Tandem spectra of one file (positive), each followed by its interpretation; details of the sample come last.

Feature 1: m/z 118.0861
strong (>30%): 118.0864 [C5H12NO2+ (precursor)]
medium (5-30%): 100.0767 [C5H10NO+ loss of H2O] 101.0600 [C5H9O2+ loss of NH3]
weak (<5%): 82.0644 83.0484 [C5H7O+ loss of H2O + NH3]
What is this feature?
The ion is C5H12NO2+. Confidence 1.00. Observed at 0.3 min.

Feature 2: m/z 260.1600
strong (>30%): 86.0965 [C5H12N+ loss of C6H10N2O4] 101.0711 [C4H9N2O+ loss of C7H13NO3] 129.0655 [C5H9N2O2+ loss of C6H13NO2] 132.1003 260.1593 [C11H22N3O4+ (precursor)]
medium (5-30%): 84.0432 [C4H6NO+ loss of C7H16N2O3] 84.0796 [C5H10N+ loss of C6H12N2O4] 102.0554 [C4H8NO2+ loss of C7H14N2O2] 114.0656 [C4H8N3O+ loss of C7H14O3] 114.0930 115.0849 116.0676 117.0759 120.0818 [C8H10N+ loss of C3H12N2O4] 129.1040 142.0479 143.1138 147.1157 165.0593 171.1120 [C8H15N2O2+ loss of C3H7NO2] 175.1135 183.1125 [C9H15N2O2+ loss of C2H7NO2] 184.1111 188.1287 [C9H18NO3+ loss of C2H4N2O] 197.1248 203.1355 213.0728 213.1232 [C10H17N2O3+ loss of CH5NO] 219.1469 241.0646 242.1486 [C11H20N3O3+ loss of H2O] 243.1298 250.1296 251.1396 252.1218 258.1684
What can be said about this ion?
Ion C11H22N3O4+, likely [M+H]+ of C11H21N3O4; structure open. Confidence 0.99. Observed at 1.3 min.

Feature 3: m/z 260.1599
strong (>30%): 86.0975 [C5H12N+ loss of C6H10N2O4] 132.1026 [C6H14NO2+ loss of C5H8N2O2] 197.1293 [C10H17N2O2+ loss of CH5NO2] 242.1478 243.1343 [C11H19N2O4+ loss of NH3] 260.1584 [C11H22N3O4+ (precursor)]
medium (5-30%): 83.0605 [C4H7N2+ loss of C7H15NO4] 84.0450 [C4H6NO+ loss of C7H16N2O3] 84.0831 101.0712 [C4H9N2O+ loss of C7H13NO3] 102.0540 [C4H8NO2+ loss of C7H14N2O2] 112.0513 [C4H6N3O+ loss of C7H16O3] 114.0662 [C4H8N3O+ loss of C7H14O3] 129.0669 [C5H9N2O2+ loss of C6H13NO2] 130.0870 [C6H12NO2+ loss of C5H10N2O2] 131.0805 [C5H11N2O2+ loss of C6H11NO2] 136.0783 143.1179 [C7H15N2O+ loss of C4H7NO3] 147.1118 [C6H15N2O2+ loss of C5H7NO2] 154.0857 [C8H12NO2+ loss of C3H10N2O2] 157.1355 171.1460 175.1217 192.8420 198.1318 203.1423 206.0444 225.1229 [C11H17N2O3+ loss of H2O + NH3] 242.0676 244.1304 [C10H18N3O4+ loss of CH4] 250.1455
weak (<5%): 116.0708 [C5H10NO2+ loss of C6H12N2O2] 171.1131 [C8H15N2O2+ loss of C3H7NO2] 216.1194 241.1307 244.0957
What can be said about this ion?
Ion C11H22N3O4+, likely [M+H]+ of C11H21N3O4; structure open. Likely class: Carboxylic acids and derivatives. Confidence 0.94. Observed at 1.2 min.

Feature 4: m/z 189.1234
strong (>30%): 86.0966 [C5H12N+ loss of C3H5NO3] 132.1007 [C6H14NO2+ loss of C2H3NO] 143.1169 [C7H15N2O+ loss of CH2O2] 189.1235 [C8H17N2O3+ (precursor)]
medium (5-30%): 75.0557 [C2H7N2O+ loss of C6H10O2] 84.0587 86.9742 97.9705 101.0171 112.1041 115.9806 120.0666 [C4H10NO3+ loss of C4H7N] 120.0815 125.9715 132.0569 133.1041 143.1740 143.9970 156.0001 159.9656 165.0095 165.1109 170.0789 171.1117 [C8H15N2O2+ loss of H2O] 172.0969 [C8H14NO3+ loss of NH3] 175.1220 176.0407
weak (<5%): 139.0378
Annotation?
Ion C8H17N2O3+, likely [M+H]+ of C8H16N2O3; structure open. Likely class: Carboxylic acids and derivatives. Confidence 0.92. Observed at 1.1 min.
Ranked candidates for C8H16N2O3 [M+H]+: Gly-Ile, CCC(C)C(NC(=O)CN)C(=O)O: 17%; none of these: 83%

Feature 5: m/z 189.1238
strong (>30%): 130.0490 [C5H8NO3+ loss of C3H9N] 189.1231 [C8H17N2O3+ (precursor)]
medium (5-30%): 84.9607 86.0957 [C5H12N+ loss of C3H5NO3] 99.0434 [C5H7O2+ loss of C3H10N2O] 118.0875 [C5H12NO2+ loss of C3H5NO] 119.0906 130.0884 134.0451 142.0516 142.0809 142.1230 143.1163 144.0673 144.1019 [C7H14NO2+ loss of CH3NO] 148.0571 158.0757 159.9707 167.1018 170.0436 171.1099 172.0624 173.0427 182.1134
weak (<5%): 86.0092 98.0981 102.0585 121.9655 144.1395 148.0302 157.0773 165.9600 166.1084 171.1589 172.1325 174.9902
What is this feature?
Ion C8H17N2O3+, likely [M+H]+ of C8H16N2O3; structure open. Confidence 0.96. Observed at 0.5 min.

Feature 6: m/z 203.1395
strong (>30%): 132.1017 [C6H14NO2+ loss of C3H5NO] 203.1395 [C9H19N2O3+ (precursor)]
medium (5-30%): 84.0807 [C5H10N+ loss of C4H9NO3] 86.0956 [C5H12N+ loss of C4H7NO3] 141.1020 [C7H13N2O+ loss of C2H6O2] 157.1358 158.1197
weak (<5%): 97.0080 100.0728 102.0931 104.0723 112.0746 [C6H10NO+ loss of C3H9NO2] 120.0789 121.0634 129.1030 [C6H13N2O+ loss of C3H6O2] 130.1021 142.0506 144.0999 147.1194 157.0140 158.0871 161.0488 168.0322 168.0670 169.0699 170.0915 175.0146 175.1221 176.0888 181.0171 181.0973 182.9690 185.1324 186.1120 [C9H16NO3+ loss of NH3] 187.0568
Which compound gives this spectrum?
Ion C9H19N2O3+, likely [M+H]+ of C9H18N2O3; structure open. Confidence 0.93. Observed at 1.1 min.
Ranked candidates for C9H18N2O3 [M+H]+: Ala-Ile, CCC(C)C(NC(=O)C(C)N)C(=O)O: 10%; Ala-Leu, CC(C)CC(NC(=O)C(C)N)C(=O)O: 7%; none of these: 83%

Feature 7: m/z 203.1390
strong (>30%): 132.1017 [C6H14NO2+ loss of C3H5NO] 203.1403 [C9H19N2O3+ (precursor)]
medium (5-30%): 86.0961 [C5H12N+ loss of C4H7NO3] 157.1332 [C8H17N2O+ loss of CH2O2] 158.1191 185.1268
weak (<5%): 102.9730 113.0941 120.0798 124.9747 128.0661 130.0954 131.0077 134.1344 135.0455 136.0974 [C5H14NO3+ loss of C4H5N] 138.1197 140.1405 143.0830 147.1149 156.0652 157.0154 158.9632 160.0977 [C7H14NO3+ loss of C2H5N] 174.1356 175.1121 178.0665 181.0509 184.0254 186.0600 187.1053 193.1087 198.0461
Best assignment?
Ion C9H19N2O3+, likely [M+H]+ of C9H18N2O3; structure open. Likely class: Carboxylic acids and derivatives. Confidence 0.97. Observed at 1.1 min.
Ranked candidates for C9H18N2O3 [M+H]+: Ala-Leu, CC(C)CC(NC(=O)C(C)N)C(=O)O: 34%; Ala-Ile, CCC(C)C(NC(=O)C(C)N)C(=O)O: 22%; none of these: 44%

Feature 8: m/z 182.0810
strong (>30%): 136.0759 [C8H10NO+ loss of CH2O2] 165.0557 [C9H9O3+ loss of NH3] 182.0813 [C9H12NO3+ (precursor)]
medium (5-30%): 96.0440 123.0446 [C7H7O2+ loss of C2H5NO] 147.0444 [C9H7O2+ loss of H2O + NH3] 159.9660
weak (<5%): 87.0469 91.0566 97.0504 119.0516 121.0651 [C8H9O+ loss of CH3NO2] 137.0809 141.0177 141.9656 156.0647 159.0931 164.0325 166.0503
Identity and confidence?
Tentative: Tyrosine (C9H11NO3, [M+H]+), NC(Cc1ccc(O)cc1)C(=O)O, or a close isomer. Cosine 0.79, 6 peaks. Observed at 0.4 min.

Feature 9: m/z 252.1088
strong (>30%): 136.0616 [C5H6N5+ loss of C5H8O3]
medium (5-30%): 137.0476 [C7H7NO2+•] 234.1017 252.1057
weak (<5%): 118.0871 141.0158 233.1224
Identity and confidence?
Ion C10H14N5O3+, likely [M+H]+ of C10H13N5O3; structure open. Confidence 0.95. Observed at 0.4 min.
Ranked candidates for C10H13N5O3 [M+H]+: cordycepin, Nc1ncnc2c1ncn2C1OC(CO)CC1O: 17%; Deoxyadenosine, Nc1ncnc2c1ncn2C1CC(O)C(CO)O1: 3%; none of these: 80%

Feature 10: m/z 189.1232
strong (>30%): 86.0953 [C5H12N+ loss of C3H5NO3] 132.1017 [C6H14NO2+ loss of C2H3NO] 143.1182 [C7H15N2O+ loss of CH2O2] 189.1250 [C8H17N2O3+ (precursor)]
medium (5-30%): 85.0591 85.0844 102.0931 114.0530 142.0308 143.0935 144.0604 144.0954 144.1202 146.0932 154.0859 [C8H12NO2+ loss of H2O + NH3] 156.0679 158.0856 159.9722 163.0495 168.1231 171.1027 172.0962 [C8H14NO3+ loss of NH3] 178.1199
weak (<5%): 157.8781
Annotation?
Ion C8H17N2O3+, likely [M+H]+ of C8H16N2O3; structure open. Likely class: Carboxylic acids and derivatives. Confidence 0.94. Observed at 1.1 min.
Ranked candidates for C8H16N2O3 [M+H]+: Gly-Leu, CC(C)CC(NC(=O)CN)C(=O)O: 43%; Gly-Ile, CCC(C)C(NC(=O)CN)C(=O)O: 11%; H-Gly-NLE-OH, CCCCC(NC(=O)CN)C(=O)O: 4%; none of these: 42%

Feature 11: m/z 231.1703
strong (>30%): 86.0971 [C5H12N+ loss of C6H11NO3] 231.1698 [C11H23N2O3+ (precursor)]
medium (5-30%): 115.0400 [C5H7O3+ loss of C6H16N2] 132.1011 [C6H14NO2+ loss of C5H9NO] 147.1115 185.1278 [C9H17N2O2+ loss of C2H6O] 187.1434 [C9H19N2O2+ loss of C2H4O]
weak (<5%): 84.0803 [C5H10N+ loss of C6H13NO3] 85.0311 87.1009 88.0383 95.0576 97.0266 116.0693 120.0783 126.0908 129.1034 [C6H13N2O+ loss of C5H10O2] 130.0933 135.0307 168.0710 168.1360 169.1314 184.1123 187.1123 213.1581 214.1107 214.1301 215.1365 223.1097
Annotation?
Ion C11H23N2O3+, likely [M+H]+ of C11H22N2O3; structure open. Likely class: Carboxylic acids and derivatives. Confidence 0.94. Observed at 1.3 min.
Ranked candidates for C11H22N2O3 [M+H]+: Leucylvaline, CC(C)CC(N)C(=O)NC(C(=O)O)C(C)C: 6%; H-Ile-Val-OH, CCC(C)C(N)C(=O)NC(C(=O)O)C(C)C: 5%; CCCCNCC(=O)NC(C(=O)O)C(C)C: 5%; none of these: 84%

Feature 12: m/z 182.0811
strong (>30%): 123.0439 [C7H7O2+ loss of C2H5NO] 136.0756 [C8H10NO+ loss of CH2O2] 165.0551 [C9H9O3+ loss of NH3] 182.0808 [C9H12NO3+ (precursor)]
medium (5-30%): 87.0446 96.0446 119.0505 [C8H7O+ loss of CH5NO2] 138.0584 141.0171 147.0432 [C9H7O2+ loss of H2O + NH3] 159.9700 166.0497
weak (<5%): 97.9697 101.0596 109.0746 111.0422 117.0397 129.1022 135.0744 141.0511 141.9548 148.0440 150.0550 155.0542 164.0372 176.0270
Which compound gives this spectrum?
[M+H]+ of C9H11NO3. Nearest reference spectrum Tyrosine, NC(Cc1ccc(O)cc1)C(=O)O; the fit is partial, so an isomer is as likely. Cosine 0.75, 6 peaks. Observed at 0.3 min.

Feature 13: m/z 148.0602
strong (>30%): 130.0495 [C5H8NO3+ loss of H2O] 148.0603 [C5H10NO4+ (precursor)]
medium (5-30%): 84.0443 [C4H6NO+ loss of CH2O2 + H2O] 84.0818 102.0550 [C4H8NO2+ loss of CH2O2] 104.0523 130.0868 133.0311
weak (<5%): 88.0388 [C3H6NO2+ loss of C2H4O2] 107.0508 131.0542
Best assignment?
[M+H]+ of C5H9NO4: glutamic acid, NC(CCC(=O)O)C(=O)O. Likely class: Carboxylic acids and derivatives. Confidence 0.91. Observed at 0.3 min.
Ranked candidates for C5H9NO4 [M+H]+: glutamic acid, NC(CCC(=O)O)C(=O)O: 91%; none of these: 9%

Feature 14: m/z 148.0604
strong (>30%): 130.0500 [C5H8NO3+ loss of H2O] 148.0604 [C5H10NO4+ (precursor)]
medium (5-30%): 84.0446 [C4H6NO+ loss of CH2O2 + H2O] 102.0547 [C4H8NO2+ loss of CH2O2] 104.0529 133.0317
weak (<5%): 88.0401 [C3H6NO2+ loss of C2H4O2] 102.0900 103.0590 119.0845 130.0858 131.0220 131.0511 146.1641
Identity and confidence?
[M+H]+ of C5H9NO4: glutamic acid, NC(CCC(=O)O)C(=O)O. Confidence 0.94. Observed at 0.4 min.
Ranked candidates for C5H9NO4 [M+H]+: glutamic acid, NC(CCC(=O)O)C(=O)O: 94%; none of these: 6%

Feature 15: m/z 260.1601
strong (>30%): 86.0973 [C5H12N+ loss of C6H10N2O4] 101.0706 [C4H9N2O+ loss of C7H13NO3] 129.0658 [C5H9N2O2+ loss of C6H13NO2] 132.1023 [C6H14NO2+ loss of C5H8N2O2] 260.1598 [C11H22N3O4+ (precursor)]
medium (5-30%): 130.0691 133.1042 143.1187 [C7H15N2O+ loss of C4H7NO3] 147.1137 [C6H15N2O2+ loss of C5H7NO2] 171.1112 175.1193 197.1286 [C10H17N2O2+ loss of CH5NO2] 203.1385 [C9H19N2O3+ loss of C2H3NO] 242.1512 [C11H20N3O3+ loss of H2O] 243.1327 [C11H19N2O4+ loss of NH3]
weak (<5%): 84.0455 84.0807 87.1007 102.0536 120.0797 [C8H10N+ loss of C3H12N2O4] 129.1016 [C6H13N2O+ loss of C5H9NO3] 214.1487 225.1266 228.1333 [C10H18N3O3+ loss of CH4O] 250.1608 258.1676
Identity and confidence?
Ion C11H22N3O4+, likely [M+H]+ of C11H21N3O4; structure open. Likely class: Carboxylic acids and derivatives. Confidence 0.97. Observed at 1.3 min.

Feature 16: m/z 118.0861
strong (>30%): 101.0599 [C5H9O2+ loss of NH3] 118.0862 [C5H12NO2+ (precursor)]
medium (5-30%): 100.0751 [C5H10NO+ loss of H2O]
weak (<5%): 82.0650 [C5H8N+ loss of 2 H2O] 83.0486 [C5H7O+ loss of H2O + NH3] 101.0234
Annotation?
The ion is C5H12NO2+. Confidence 1.00. Observed at 0.4 min.

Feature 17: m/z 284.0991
strong (>30%): 152.0567 [C5H6N5O+ loss of C5H8O4]
medium (5-30%): 95.0633 120.0425 120.0817 [C8H10N+ loss of C2H4N4O5] 121.0766 [C7H9N2+ loss of C3H5N3O5] 132.0867 134.0612 [C8H8NO+ loss of C2H6N4O4] 135.0275 136.0719 [C3H10N3O3+ loss of C7H4N2O2] 140.0344 [C6H6NO3+ loss of C4H8N4O2] 147.0405 [C4H7N2O4+ loss of C6H7N3O] 153.0420 154.0355 156.0790 161.0677 [C4H9N4O3+ loss of C6H5NO2] 166.0622 [C7H8N3O2+ loss of C3H6N2O3] 166.0806 175.0322 182.0754 187.0784 188.0673 [C6H10N3O4+ loss of C4H4N2O] 189.0076 198.0454 206.0476 224.0925 228.1608 229.1254 234.0563 236.0804 243.1397 249.0863 [C10H11N5O3+•] 264.9234 265.1289 266.1332 282.1246 284.1032
Which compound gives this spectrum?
Ion C10H14N5O5+, likely [M+H]+ of C10H13N5O5; structure open. Confidence 1.00. Observed at 0.8 min.
Ranked candidates for C10H13N5O5 [M+H]+: Guanosine, Nc1nc2c(ncn2C2OC(CO)C(O)C2O)c(=O)[nH]1: 16%; O=c1[nH]c(NC2OCC(O)C(O)C2O)nc2nc[nH]c12: 7%; Nc1nc2c(ncn2CC2OC(O)C(O)C2O)c(=O)[nH]1: 7%; Crotonoside, Nc1nc(O)nc2c1ncn2C1OC(CO)C(O)C1O: 6%; O=c1[nH]c(NC2OC(CO)C(O)C2O)nc2nc[nH]c12: 3%; none of these: 61%

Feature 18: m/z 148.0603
strong (>30%): 130.0500 [C5H8NO3+ loss of H2O] 148.0603 [C5H10NO4+ (precursor)]
medium (5-30%): 84.0448 [C4H6NO+ loss of CH2O2 + H2O] 88.0399 [C3H6NO2+ loss of C2H4O2] 102.0540 [C4H8NO2+ loss of CH2O2] 104.0532 133.0294
weak (<5%): 84.0809 102.0972 102.9700 107.0478 130.0875
Best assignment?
[M+H]+ of C5H9NO4: glutamic acid, NC(CCC(=O)O)C(=O)O. Likely class: Carboxylic acids and derivatives. Confidence 0.91. Observed at 0.3 min.
Ranked candidates for C5H9NO4 [M+H]+: glutamic acid, NC(CCC(=O)O)C(=O)O: 91%; none of these: 9%

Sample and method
Species: Mus musculus
Instrument: maXis
Study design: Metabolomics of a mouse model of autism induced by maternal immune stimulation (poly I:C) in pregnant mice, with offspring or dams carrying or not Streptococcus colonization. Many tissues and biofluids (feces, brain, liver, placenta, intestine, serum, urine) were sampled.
Run details: material: cecum
Study: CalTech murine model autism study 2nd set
